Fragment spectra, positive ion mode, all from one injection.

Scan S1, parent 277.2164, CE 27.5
above 40% of base peak at m/z 79.055 [C6H7+], 81.071 [C6H9+], 93.070 [C7H9+], 107.086 [C8H11+], 135.117 [C10H15+], 277.217 [precursor].
10-40% at m/z 55.055 [C4H7+], 67.055 [C5H7+], 69.071 [C5H9+], 91.055 [C7H7+], 95.086 [C7H11+], 105.070 [C8H9+], 121.101 [C9H13+], 149.133 [C11H17+].
ID: Composition C18H29O2+; not identified further. Class: Fatty Acyls.

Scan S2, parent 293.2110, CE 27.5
above 40% of base peak at m/z 67.055 [C5H7+], 81.071 [C6H9+], 95.086 [C7H11+], 107.086 [C8H11+], 275.201 [C18H27O2+].
10-40% at m/z 55.055 [C4H7+], 69.071 [C5H9+], 79.055 [C6H7+], 91.055 [C7H7+], 93.071 [C7H9+], 105.070 [C8H9+], 109.102 [C8H13+], 119.086 [C9H11+], 293.211 [precursor].
ID: Composition C18H29O3+; not identified further. Class: Fatty Acyls.

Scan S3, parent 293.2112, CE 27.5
above 40% of base peak at m/z 219.174 [C15H23O+].
10-40% at m/z 57.034 [C3H5O+], 67.055 [C5H7+], 79.055 [C6H7+], 81.071 [C6H9+], 91.055 [C7H7+], 93.071 [C7H9+], 95.086 [C7H11+], 105.070 [C8H9+], 107.086 [C8H11+], 119.086 [C9H11+], 121.101 [C9H13+], 275.201 [C18H27O2+], 293.211 [precursor].
ID: Composition C18H29O3+; not identified further.

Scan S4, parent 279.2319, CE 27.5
above 40% of base peak at m/z 67.055 [C5H7+], 81.071 [C6H9+], 95.086 [C7H11+], 109.102 [C8H13+].
10-40% at m/z 79.055 [C6H7+], 123.117 [C9H15+], 279.232 [precursor].
below 10% at m/z 55.055 [C4H7+], 69.071 [C5H9+], 93.070 [C7H9+], 107.086 [C8H11+], 121.102 [C9H13+], 137.133 [C10H17+], 149.024.
ID: Composition C18H31O2+; not identified further. Class: Fatty Acyls.

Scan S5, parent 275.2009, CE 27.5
above 40% of base peak at m/z 91.055 [C7H7+], 105.070 [C8H9+], 133.101 [C10H13+], 275.201 [precursor].
10-40% at m/z 55.055 [C4H7+], 67.055 [C5H7+], 79.055 [C6H7+], 81.071 [C6H9+], 93.071 [C7H9+], 107.086 [C8H11+], 119.086 [C9H11+], 131.086 [C10H11+], 145.101 [C11H13+], 147.117 [C11H15+].
ID: Composition C18H27O2+; not identified further.

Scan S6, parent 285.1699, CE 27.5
above 40% of base peak at m/z 81.071 [C6H9+], 147.117 [C11H15+], 285.169 [precursor].
10-40% at m/z 57.034 [C3H5O+], 67.055 [C5H7+], 69.071 [C5H9+], 79.055 [C6H7+], 91.055 [C7H7+], 95.086 [C7H11+], 105.070 [C8H9+], 119.086 [C9H11+], 121.102 [C9H13+], 123.117 [C9H15+], 165.128 [C11H17O+].
ID: Composition C15H25O5+; not identified further.

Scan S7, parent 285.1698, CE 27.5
above 40% of base peak at m/z 81.071 [C6H9+], 147.117 [C11H15+].
10-40% at m/z 57.034 [C3H5O+], 67.055 [C5H7+], 69.071 [C5H9+], 79.055 [C6H7+], 91.055 [C7H7+], 95.086 [C7H11+], 105.070 [C8H9+], 119.086 [C9H11+], 121.101 [C9H13+], 123.117 [C9H15+], 165.128 [C11H17O+], 285.170 [precursor].
ID: Composition C15H25O5+; not identified further.

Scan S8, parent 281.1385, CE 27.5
above 40% of base peak at m/z 105.070 [C8H9+], 133.101 [C10H13+], 161.096 [C11H13O+].
10-40% at m/z 69.034 [C4H5O+], 79.055 [C6H7+], 81.071 [C6H9+], 91.055 [C7H7+], 93.071 [C7H9+], 107.086 [C8H11+], 137.060 [C8H9O2+], 143.071 [C7H11O3+], 163.112 [C11H15O+], 189.091 [C12H13O2+], 281.140 [precursor].
ID: Composition C15H21O5+; not identified further.

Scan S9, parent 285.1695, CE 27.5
above 40% of base peak at m/z 81.071 [C6H9+], 147.117 [C11H15+], 285.170 [precursor].
10-40% at m/z 57.034 [C3H5O+], 67.055 [C5H7+], 69.071 [C5H9+], 79.055 [C6H7+], 91.055 [C7H7+], 95.086 [C7H11+], 105.070 [C8H9+], 119.086 [C9H11+], 121.102 [C9H13+], 123.117 [C9H15+], 165.128 [C11H17O+].
ID: Composition C15H25O5+; not identified further.

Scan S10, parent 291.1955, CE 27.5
above 40% of base peak at m/z 151.075 [C9H11O2+], 207.138 [C13H19O2+], 291.195 [precursor].
10-40% at m/z 93.071 [C7H9+], 95.086 [C7H11+], 107.049 [C7H7O+], 111.081 [C7H11O+], 123.081 [C8H11O+], 189.128 [C13H17O+], 197.117 [C11H17O3+], 233.154 [C15H21O2+].
below 10% at m/z 105.071 [C8H9+], 107.086 [C8H11+], 191.144 [C13H19O+].
ID: Composition C18H27O3+; not identified further.

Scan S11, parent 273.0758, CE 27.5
above 40% of base peak at m/z 213.055 [C13H9O3+], 231.065 [C13H11O4+], 241.050 [C14H9O4+], 273.076 [precursor].
10-40% at m/z 119.049 [C8H7O+], 123.044 [C7H7O2+], 139.054 [C11H7+], 153.070 [C12H9+], 160.052 [C10H8O2+•], 167.050 [C12H7O+], 168.057 [C12H8O+•], 185.060 [C12H9O2+], 188.047 [C11H8O3+•], 216.042 [C12H8O4+•].
ID: Composition C15H13O5+; not identified further.

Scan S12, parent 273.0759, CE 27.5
above 40% of base peak at m/z 188.047 [C11H8O3+•], 213.055 [C13H9O3+], 231.065 [C13H11O4+].
10-40% at m/z 139.054 [C11H7+], 153.070 [C12H9+], 155.086 [C12H11+], 160.052 [C10H8O2+•], 167.049 [C12H7O+], 168.057 [C12H8O+•], 185.060 [C12H9O2+], 197.060 [C13H9O2+], 216.042 [C12H8O4+•], 241.050 [C14H9O4+], 273.076 [precursor].
ID: Composition C15H13O5+; not identified further.

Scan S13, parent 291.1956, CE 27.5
above 40% of base peak at m/z 67.055 [C5H7+], 79.055 [C6H7+], 81.071 [C6H9+], 91.055 [C7H7+], 93.070 [C7H9+], 105.070 [C8H9+], 117.070 [C9H9+], 119.086 [C9H11+], 131.086 [C10H11+], 145.101 [C11H13+], 273.185 [C18H25O2+], 291.196 [precursor].
10-40% at m/z 55.055 [C4H7+], 147.081 [C10H11O+].
ID: Composition C18H27O3+; not identified further.

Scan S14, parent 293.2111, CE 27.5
above 40% of base peak at m/z 55.055 [C4H7+], 67.055 [C5H7+], 69.071 [C5H9+], 79.055 [C6H7+], 81.071 [C6H9+], 91.055 [C7H7+], 93.070 [C7H9+], 95.086 [C7H11+], 105.070 [C8H9+], 107.086 [C8H11+], 275.201 [C18H27O2+].
10-40% at m/z 83.086 [C6H11+], 119.086 [C9H11+], 293.211 [precursor].
ID: Composition C18H29O3+; not identified further. Class: Fatty Acyls.

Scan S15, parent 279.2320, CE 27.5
above 40% of base peak at m/z 67.055 [C5H7+], 81.071 [C6H9+], 95.086 [C7H11+], 109.102 [C8H13+].
10-40% at m/z 69.071 [C5H9+], 79.055 [C6H7+], 93.070 [C7H9+], 123.117 [C9H15+], 149.024, 279.232 [precursor].
below 10% at m/z 55.055 [C4H7+], 107.086 [C8H11+], 121.102 [C9H13+], 137.133 [C10H17+].
ID: Composition C18H31O2+; not identified further.

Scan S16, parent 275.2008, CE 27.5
above 40% of base peak at m/z 105.070 [C8H9+], 275.201 [precursor].
10-40% at m/z 55.055 [C4H7+], 67.055 [C5H7+], 79.055 [C6H7+], 81.071 [C6H9+], 91.055 [C7H7+], 93.070 [C7H9+], 107.086 [C8H11+], 119.086 [C9H11+], 131.086 [C10H11+], 133.101 [C10H13+], 145.101 [C11H13+], 147.117 [C11H15+].
ID: Composition C18H27O2+; not identified further. Class: Fatty Acyls.

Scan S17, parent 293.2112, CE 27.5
above 40% of base peak at m/z 55.055 [C4H7+], 67.055 [C5H7+], 79.055 [C6H7+], 107.050 [C7H7O+], 107.086 [C8H11+], 149.096 [C10H13O+], 275.201 [C18H27O2+].
10-40% at m/z 81.071 [C6H9+], 91.055 [C7H7+], 93.070 [C7H9+], 97.102 [C7H13+], 105.070 [C8H9+], 125.096 [C8H13O+], 189.112.
ID: C18H29O3+; most likely C18H28O3 as [M+H]+. No structure assigned.

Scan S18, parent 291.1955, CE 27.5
above 40% of base peak at m/z 123.081 [C8H11O+], 151.075 [C9H11O2+], 207.138 [C13H19O2+], 291.196 [precursor].
10-40% at m/z 81.071 [C6H9+], 93.071 [C7H9+], 95.086 [C7H11+], 105.070 [C8H9+], 111.081 [C7H11O+], 119.086 [C9H11+], 145.101 [C11H13+], 189.127 [C13H17O+], 197.117 [C11H17O3+], 233.154 [C15H21O2+].
ID: Composition C18H27O3+; not identified further.

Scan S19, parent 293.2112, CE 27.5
above 40% of base peak at m/z 79.055 [C6H7+], 81.071 [C6H9+], 93.070 [C7H9+], 105.070 [C8H9+], 107.086 [C8H11+], 275.201 [C18H27O2+].
10-40% at m/z 55.055 [C4H7+], 67.055 [C5H7+], 69.071 [C5H9+], 91.055 [C7H7+], 95.050 [C6H7O+], 95.086 [C7H11+], 133.101 [C10H13+], 293.210 [precursor].
ID: Composition C18H29O3+; not identified further.

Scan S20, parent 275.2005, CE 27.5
above 40% of base peak at m/z 91.055 [C7H7+], 105.070 [C8H9+], 133.101 [C10H13+], 275.201 [precursor].
10-40% at m/z 55.055 [C4H7+], 67.055 [C5H7+], 79.055 [C6H7+], 81.071 [C6H9+], 93.070 [C7H9+], 95.086 [C7H11+], 107.086 [C8H11+], 119.086 [C9H11+], 131.086 [C10H11+], 147.117 [C11H15+].
ID: Composition C18H27O2+; not identified further. Class: Fatty Acyls.

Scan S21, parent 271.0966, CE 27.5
above 40% of base peak at m/z 215.034 [C12H7O4+], 216.042 [C12H8O4+•], 271.097 [precursor].
10-40% at m/z 159.044 [C10H7O2+], 160.052 [C10H8O2+•], 187.039 [C11H7O3+].
below 10% at m/z 131.049 [C9H7O+], 132.057, 147.044 [C9H7O2+], 171.044 [C11H7O2+], 172.052, 175.039, 188.047, 191.034.
ID: C16H15O4+; most likely C16H14O4 as [M+H]+. No structure assigned. Class: Coumarins and derivatives.

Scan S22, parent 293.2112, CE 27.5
above 40% of base peak at m/z 69.071 [C5H9+], 79.055 [C6H7+], 93.070 [C7H9+], 105.070 [C8H9+], 107.050 [C7H7O+], 135.081 [C9H11O+], 275.201 [C18H27O2+].
10-40% at m/z 67.055 [C5H7+], 81.071 [C6H9+], 91.055 [C7H7+], 95.086 [C7H11+], 107.086 [C8H11+], 119.086 [C9H11+], 133.101 [C10H13+].
ID: Composition C18H29O3+; not identified further. Class: Fatty Acyls.

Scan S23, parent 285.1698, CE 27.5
above 40% of base peak at m/z 81.071 [C6H9+], 147.117 [C11H15+], 165.128 [C11H17O+], 285.170 [precursor].
10-40% at m/z 57.034 [C3H5O+], 67.055 [C5H7+], 69.071 [C5H9+], 79.055 [C6H7+], 91.055 [C7H7+], 95.086 [C7H11+], 105.070 [C8H9+], 119.086 [C9H11+], 121.101 [C9H13+], 123.117 [C9H15+].
ID: Composition C15H25O5+; not identified further.

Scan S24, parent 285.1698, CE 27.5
above 40% of base peak at m/z 81.071 [C6H9+], 147.117 [C11H15+].
10-40% at m/z 57.034 [C3H5O+], 67.055 [C5H7+], 69.071 [C5H9+], 79.055 [C6H7+], 91.055 [C7H7+], 95.086 [C7H11+], 105.070 [C8H9+], 119.086 [C9H11+], 121.102 [C9H13+], 123.117 [C9H15+], 165.128 [C11H17O+], 285.169 [precursor].
ID: Composition C15H25O5+; not identified further.

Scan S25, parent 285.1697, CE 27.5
above 40% of base peak at m/z 81.071 [C6H9+], 147.117 [C11H15+], 165.128 [C11H17O+].
10-40% at m/z 57.034 [C3H5O+], 67.055 [C5H7+], 69.071 [C5H9+], 79.055 [C6H7+], 91.055 [C7H7+], 95.086 [C7H11+], 105.070 [C8H9+], 119.086 [C9H11+], 121.102 [C9H13+], 123.117 [C9H15+], 285.169 [precursor].
ID: Composition C15H25O5+; not identified further.

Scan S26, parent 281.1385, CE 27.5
above 40% of base peak at m/z 105.070 [C8H9+], 133.101 [C10H13+], 161.096 [C11H13O+], 281.139 [precursor].
10-40% at m/z 69.034 [C4H5O+], 79.055 [C6H7+], 91.055 [C7H7+], 93.070 [C7H9+], 107.086 [C8H11+], 143.070 [C7H11O3+], 151.076 [C9H11O2+], 163.112 [C11H15O+], 189.091 [C12H13O2+], 253.144 [C14H21O4+].
ID: Composition C15H21O5+; not identified further.

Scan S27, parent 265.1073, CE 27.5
above 40% of base peak at m/z 163.039 [C9H7O3+], 265.107 [precursor].
10-40% at m/z 107.050 [C7H7O+], 119.050 [C8H7O+].
below 10% at m/z 59.050 [C3H7O+], 91.055 [C7H7+].
ID: Composition C14H17O5+; not identified further. Class: Coumarins and derivatives.

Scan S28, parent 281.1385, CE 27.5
above 40% of base peak at m/z 105.070 [C8H9+], 133.101 [C10H13+], 143.070 [C7H11O3+], 161.096 [C11H13O+], 281.139 [precursor].
10-40% at m/z 69.034 [C4H5O+], 79.055 [C6H7+], 91.055 [C7H7+], 93.070 [C7H9+], 107.086 [C8H11+], 119.086 [C9H11+], 163.112 [C11H15O+], 179.107 [C11H15O2+], 189.091 [C12H13O2+].
ID: Composition C15H21O5+; not identified further.

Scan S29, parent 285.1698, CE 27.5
above 40% of base peak at m/z 81.071 [C6H9+], 147.117 [C11H15+].
10-40% at m/z 57.034 [C3H5O+], 67.055 [C5H7+], 69.071 [C5H9+], 79.055 [C6H7+], 91.055 [C7H7+], 95.086 [C7H11+], 105.070 [C8H9+], 119.086 [C9H11+], 121.101 [C9H13+], 123.117 [C9H15+], 165.128 [C11H17O+], 285.170 [precursor].
ID: Composition C15H25O5+; not identified further.

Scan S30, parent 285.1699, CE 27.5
above 40% of base peak at m/z 81.071 [C6H9+], 147.117 [C11H15+], 285.170 [precursor].
10-40% at m/z 57.034 [C3H5O+], 67.055 [C5H7+], 69.071 [C5H9+], 79.055 [C6H7+], 91.055 [C7H7+], 95.086 [C7H11+], 105.070 [C8H9+], 119.086 [C9H11+], 121.102 [C9H13+], 123.117 [C9H15+], 165.128 [C11H17O+].
ID: Composition C15H25O5+; not identified further.

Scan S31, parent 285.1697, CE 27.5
above 40% of base peak at m/z 81.071 [C6H9+], 105.070 [C8H9+], 147.117 [C11H15+].
10-40% at m/z 57.034 [C3H5O+], 67.055 [C5H7+], 69.071 [C5H9+], 79.055 [C6H7+], 91.055 [C7H7+], 95.086 [C7H11+], 119.086 [C9H11+], 121.102 [C9H13+], 123.117 [C9H15+], 165.128 [C11H17O+], 285.170 [precursor].
ID: Composition C15H25O5+; not identified further.

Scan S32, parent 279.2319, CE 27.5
above 40% of base peak at m/z 67.055 [C5H7+], 81.071 [C6H9+], 95.086 [C7H11+], 109.102 [C8H13+].
10-40% at m/z 55.055 [C4H7+], 69.071 [C5H9+], 79.055 [C6H7+], 93.071 [C7H9+], 107.086 [C8H11+], 121.102 [C9H13+], 123.117 [C9H15+], 149.023, 279.232 [precursor].
below 10% at m/z 137.133 [C10H17+].
ID: Composition C18H31O2+; not identified further. Class: Fatty Acyls.

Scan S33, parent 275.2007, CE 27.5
above 40% of base peak at m/z 91.055 [C7H7+], 105.070 [C8H9+], 133.101 [C10H13+], 275.201 [precursor].
10-40% at m/z 55.055 [C4H7+], 67.055 [C5H7+], 79.055 [C6H7+], 81.071 [C6H9+], 93.070 [C7H9+], 107.086 [C8H11+], 119.086 [C9H11+], 131.086 [C10H11+], 147.117 [C11H15+], 149.096 [C10H13O+].
ID: Composition C18H27O2+; not identified further.

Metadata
Organism listed for the study: Ficus carica
Instrument: Q Exactive
Data set: Reference metabolome of Ficus carica, several tissues, redundant spectra removed
